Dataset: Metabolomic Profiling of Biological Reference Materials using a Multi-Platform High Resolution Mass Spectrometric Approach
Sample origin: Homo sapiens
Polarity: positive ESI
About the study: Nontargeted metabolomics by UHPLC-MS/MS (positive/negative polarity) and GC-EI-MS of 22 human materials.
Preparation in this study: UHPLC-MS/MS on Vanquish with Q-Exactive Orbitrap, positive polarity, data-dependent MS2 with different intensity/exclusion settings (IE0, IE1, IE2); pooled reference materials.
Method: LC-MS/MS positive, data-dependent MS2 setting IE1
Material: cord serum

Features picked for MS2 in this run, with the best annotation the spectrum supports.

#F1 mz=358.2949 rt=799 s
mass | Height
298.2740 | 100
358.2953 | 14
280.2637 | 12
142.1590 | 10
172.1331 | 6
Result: Composition C20H40NO4+; not identified further.

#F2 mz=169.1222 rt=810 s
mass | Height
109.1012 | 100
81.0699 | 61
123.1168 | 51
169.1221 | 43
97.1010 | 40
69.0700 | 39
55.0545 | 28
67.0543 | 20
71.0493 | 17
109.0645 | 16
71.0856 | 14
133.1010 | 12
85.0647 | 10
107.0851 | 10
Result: Composition C10H17O2+; not identified further.

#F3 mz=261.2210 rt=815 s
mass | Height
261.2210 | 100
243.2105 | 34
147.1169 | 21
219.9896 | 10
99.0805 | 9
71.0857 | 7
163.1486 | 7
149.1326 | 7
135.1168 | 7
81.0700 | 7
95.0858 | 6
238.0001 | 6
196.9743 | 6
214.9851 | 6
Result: Composition C18H29O+; not identified further. Class: Fatty Acyls.

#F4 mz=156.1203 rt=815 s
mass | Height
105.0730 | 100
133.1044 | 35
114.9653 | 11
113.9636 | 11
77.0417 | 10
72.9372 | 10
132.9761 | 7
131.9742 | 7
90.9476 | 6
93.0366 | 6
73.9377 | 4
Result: Not annotated.

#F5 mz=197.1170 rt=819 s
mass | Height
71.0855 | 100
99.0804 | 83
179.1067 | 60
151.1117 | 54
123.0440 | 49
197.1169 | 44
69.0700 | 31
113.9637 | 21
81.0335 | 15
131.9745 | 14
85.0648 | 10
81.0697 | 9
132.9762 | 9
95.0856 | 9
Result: Likely formula C11H16O3 ([M+H]+, ion C11H17O3+).

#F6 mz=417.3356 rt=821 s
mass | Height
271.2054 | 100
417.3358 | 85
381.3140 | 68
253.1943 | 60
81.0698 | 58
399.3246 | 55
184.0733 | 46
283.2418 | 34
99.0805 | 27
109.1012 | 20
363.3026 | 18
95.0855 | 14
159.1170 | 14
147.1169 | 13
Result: Precursor ion composition C27H45O3+; no structure assigned.

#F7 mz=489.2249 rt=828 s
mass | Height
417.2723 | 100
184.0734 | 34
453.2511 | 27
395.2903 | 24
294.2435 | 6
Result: Unassigned.

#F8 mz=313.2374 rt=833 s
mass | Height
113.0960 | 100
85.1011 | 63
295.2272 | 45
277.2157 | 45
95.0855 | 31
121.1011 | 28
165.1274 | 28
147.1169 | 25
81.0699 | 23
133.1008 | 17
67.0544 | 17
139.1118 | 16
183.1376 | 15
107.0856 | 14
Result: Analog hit: FA 18:1;O2 | [M+H-H2O]+ | delta +15.9949 | +O. 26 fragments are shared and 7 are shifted. Ion formula C18H33O4+. Most simply an extra oxygen (hydroxylated or oxidized form), position undetermined. The formula is firmer than the structure.

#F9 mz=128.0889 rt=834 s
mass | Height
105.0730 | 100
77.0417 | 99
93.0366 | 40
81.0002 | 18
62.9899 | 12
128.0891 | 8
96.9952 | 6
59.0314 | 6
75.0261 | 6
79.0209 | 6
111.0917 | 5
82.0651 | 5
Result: Not annotated.

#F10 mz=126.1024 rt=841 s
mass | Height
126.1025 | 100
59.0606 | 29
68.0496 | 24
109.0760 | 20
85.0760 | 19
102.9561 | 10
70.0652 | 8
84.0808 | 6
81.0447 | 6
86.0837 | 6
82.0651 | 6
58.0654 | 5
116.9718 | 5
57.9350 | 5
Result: Composition C6H12N3+; not identified further.

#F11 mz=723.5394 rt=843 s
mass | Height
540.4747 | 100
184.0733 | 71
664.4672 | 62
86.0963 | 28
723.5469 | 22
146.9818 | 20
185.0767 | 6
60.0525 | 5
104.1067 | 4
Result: Lipid SM 34:2;O2 (C39H77N2O6P, [M+Na]+); chains and positions are not fixed.

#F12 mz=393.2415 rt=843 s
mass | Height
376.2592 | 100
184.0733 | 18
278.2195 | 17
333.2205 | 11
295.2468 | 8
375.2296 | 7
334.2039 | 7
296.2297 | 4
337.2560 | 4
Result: No annotation.

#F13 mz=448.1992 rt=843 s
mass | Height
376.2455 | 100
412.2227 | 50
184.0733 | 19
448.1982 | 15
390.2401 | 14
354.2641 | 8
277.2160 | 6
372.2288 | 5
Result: No annotation.

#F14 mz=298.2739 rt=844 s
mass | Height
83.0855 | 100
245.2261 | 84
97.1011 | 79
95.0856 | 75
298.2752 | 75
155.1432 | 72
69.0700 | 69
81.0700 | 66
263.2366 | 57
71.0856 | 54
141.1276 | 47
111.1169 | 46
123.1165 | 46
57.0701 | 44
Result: Composition C18H36NO2+; not identified further.

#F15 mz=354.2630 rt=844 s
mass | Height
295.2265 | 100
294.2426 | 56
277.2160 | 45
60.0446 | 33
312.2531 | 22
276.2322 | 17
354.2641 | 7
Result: Composition C20H36NO4+; not identified further.

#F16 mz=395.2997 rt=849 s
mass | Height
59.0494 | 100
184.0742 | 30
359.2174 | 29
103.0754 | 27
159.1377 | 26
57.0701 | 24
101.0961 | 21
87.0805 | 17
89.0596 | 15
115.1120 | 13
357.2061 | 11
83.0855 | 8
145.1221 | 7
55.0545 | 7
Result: Likely formula C20H42O7 ([M+H]+, ion C20H43O7+). Class: Organooxygen compounds.

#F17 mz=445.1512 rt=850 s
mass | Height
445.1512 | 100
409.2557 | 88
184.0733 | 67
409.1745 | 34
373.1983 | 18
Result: No annotation.

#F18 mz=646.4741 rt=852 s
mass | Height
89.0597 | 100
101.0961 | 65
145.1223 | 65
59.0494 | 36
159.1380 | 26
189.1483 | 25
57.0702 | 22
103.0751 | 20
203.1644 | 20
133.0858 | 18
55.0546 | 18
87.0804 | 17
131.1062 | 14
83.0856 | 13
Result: Likely formula C31H64O12 ([M+NH4]+, ion C31H68NO12+). Class: Organooxygen compounds.

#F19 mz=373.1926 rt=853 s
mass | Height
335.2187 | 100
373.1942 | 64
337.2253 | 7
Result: Unknown.

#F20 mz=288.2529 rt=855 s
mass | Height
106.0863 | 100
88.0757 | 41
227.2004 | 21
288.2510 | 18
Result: [M+H]+ of C16H33NO3: Lauryl diethanolamide, CCCCCCCCCCCC(=O)N(CCO)CCO, or an isomer much like it. Class: Fatty Acyls.
Candidates for C16H33NO3 [M+H]+, with the chance of each: 0.14 Lauryl diethanolamide, CCCCCCCCCCCC(=O)N(CCO)CCO | 0.86 none of these

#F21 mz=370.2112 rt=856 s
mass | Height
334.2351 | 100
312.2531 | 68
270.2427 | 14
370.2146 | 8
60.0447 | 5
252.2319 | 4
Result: No annotation.

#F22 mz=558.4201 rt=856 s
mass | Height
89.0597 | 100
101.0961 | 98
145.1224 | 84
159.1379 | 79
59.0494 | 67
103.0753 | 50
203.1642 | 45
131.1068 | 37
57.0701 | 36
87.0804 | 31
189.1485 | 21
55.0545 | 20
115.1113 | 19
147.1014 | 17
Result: Likely formula C27H56O10 ([M+NH4]+, ion C27H60NO10+). Class: Organooxygen compounds.
Candidates for C27H56O10 [M+NH4]+, with the chance of each: 0.10 CCCCCOCCOCCOCCOCCOCCOCCOCCOCCOCCOCCCC | 0.03 CCCCOCCCOCCOCCOCCOCCOCCOCCOCCOCCOCCCC (in silico) | 0.87 none of these

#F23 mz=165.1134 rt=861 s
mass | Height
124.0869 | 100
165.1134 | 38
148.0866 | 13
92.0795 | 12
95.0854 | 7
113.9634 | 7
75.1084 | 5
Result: Composition C8H13N4+; not identified further.

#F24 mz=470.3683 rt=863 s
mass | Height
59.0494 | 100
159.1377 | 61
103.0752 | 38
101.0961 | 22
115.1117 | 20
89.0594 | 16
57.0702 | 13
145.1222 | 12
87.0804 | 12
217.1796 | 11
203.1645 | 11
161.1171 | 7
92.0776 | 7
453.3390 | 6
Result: Likely formula C23H48O8 ([M+NH4]+, ion C23H52NO8+). Class: Organooxygen compounds.
Candidates for C23H48O8 [M+NH4]+, with the chance of each: 0.08 CCCCOCCCOCCOCCOCCOCCOCCOCCOCCCC (in silico) | 0.04 CCCCCOCCOCCOCCOCCOCCOCCOCCOCCCC | 0.88 none of these

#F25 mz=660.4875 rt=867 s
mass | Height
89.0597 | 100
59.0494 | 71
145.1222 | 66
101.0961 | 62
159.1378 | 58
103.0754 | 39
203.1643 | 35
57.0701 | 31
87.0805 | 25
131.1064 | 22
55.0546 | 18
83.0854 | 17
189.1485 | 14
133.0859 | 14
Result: Likely formula C32H66O12 ([M+NH4]+, ion C32H70NO12+). Class: Organooxygen compounds.

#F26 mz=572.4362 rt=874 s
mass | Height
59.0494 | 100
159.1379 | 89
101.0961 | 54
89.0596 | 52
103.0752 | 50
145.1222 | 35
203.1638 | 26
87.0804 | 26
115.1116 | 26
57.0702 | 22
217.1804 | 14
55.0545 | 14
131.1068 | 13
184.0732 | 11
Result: Likely formula C28H58O10 ([M+NH4]+, ion C28H62NO10+). Class: Organooxygen compounds.

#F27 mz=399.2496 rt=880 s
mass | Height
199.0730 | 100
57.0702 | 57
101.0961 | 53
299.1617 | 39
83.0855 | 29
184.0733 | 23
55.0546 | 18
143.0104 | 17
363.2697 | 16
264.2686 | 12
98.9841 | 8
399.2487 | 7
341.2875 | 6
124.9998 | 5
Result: Tri(butoxyethyl)phosphate, CCCCOCCOP(=O)(OCCOCCCC)OCCOCCCC; C18H39O7P, [M+H]+. No standard was run. Class: Organic phosphoric acids and derivatives.
Candidates for C18H39O7P [M+H]+, with the chance of each: 0.96 Tri(butoxyethyl)phosphate, CCCCOCCOP(=O)(OCCOCCCC)OCCOCCCC | 0.04 none of these

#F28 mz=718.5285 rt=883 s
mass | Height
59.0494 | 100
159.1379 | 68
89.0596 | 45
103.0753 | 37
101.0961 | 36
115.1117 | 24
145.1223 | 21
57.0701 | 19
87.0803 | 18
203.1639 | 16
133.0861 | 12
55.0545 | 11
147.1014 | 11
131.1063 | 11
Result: Likely formula C35H72O13 ([M+NH4]+, ion C35H76NO13+). Class: Organooxygen compounds.

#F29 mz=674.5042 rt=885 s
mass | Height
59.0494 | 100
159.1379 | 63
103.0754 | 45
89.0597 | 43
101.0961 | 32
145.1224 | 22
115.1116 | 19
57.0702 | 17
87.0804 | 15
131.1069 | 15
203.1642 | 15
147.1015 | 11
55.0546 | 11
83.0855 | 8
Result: Likely formula C33H68O12 ([M+NH4]+, ion C33H72NO12+). Class: Organooxygen compounds.

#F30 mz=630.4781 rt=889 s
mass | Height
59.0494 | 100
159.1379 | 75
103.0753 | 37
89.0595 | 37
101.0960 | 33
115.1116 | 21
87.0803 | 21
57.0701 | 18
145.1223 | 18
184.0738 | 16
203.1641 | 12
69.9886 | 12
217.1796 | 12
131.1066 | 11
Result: Likely formula C31H64O11 ([M+NH4]+, ion C31H68NO11+).

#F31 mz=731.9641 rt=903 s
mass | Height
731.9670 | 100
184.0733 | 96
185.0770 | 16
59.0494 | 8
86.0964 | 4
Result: Unassigned.

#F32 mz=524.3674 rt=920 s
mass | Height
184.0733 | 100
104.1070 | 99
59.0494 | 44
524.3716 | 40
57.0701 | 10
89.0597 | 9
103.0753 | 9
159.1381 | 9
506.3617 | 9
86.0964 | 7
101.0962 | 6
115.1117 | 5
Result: Composition C26H55NO7P+; not identified further.

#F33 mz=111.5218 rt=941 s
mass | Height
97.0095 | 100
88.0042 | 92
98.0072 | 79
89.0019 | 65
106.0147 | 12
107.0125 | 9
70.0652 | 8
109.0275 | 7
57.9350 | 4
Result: Not annotated.
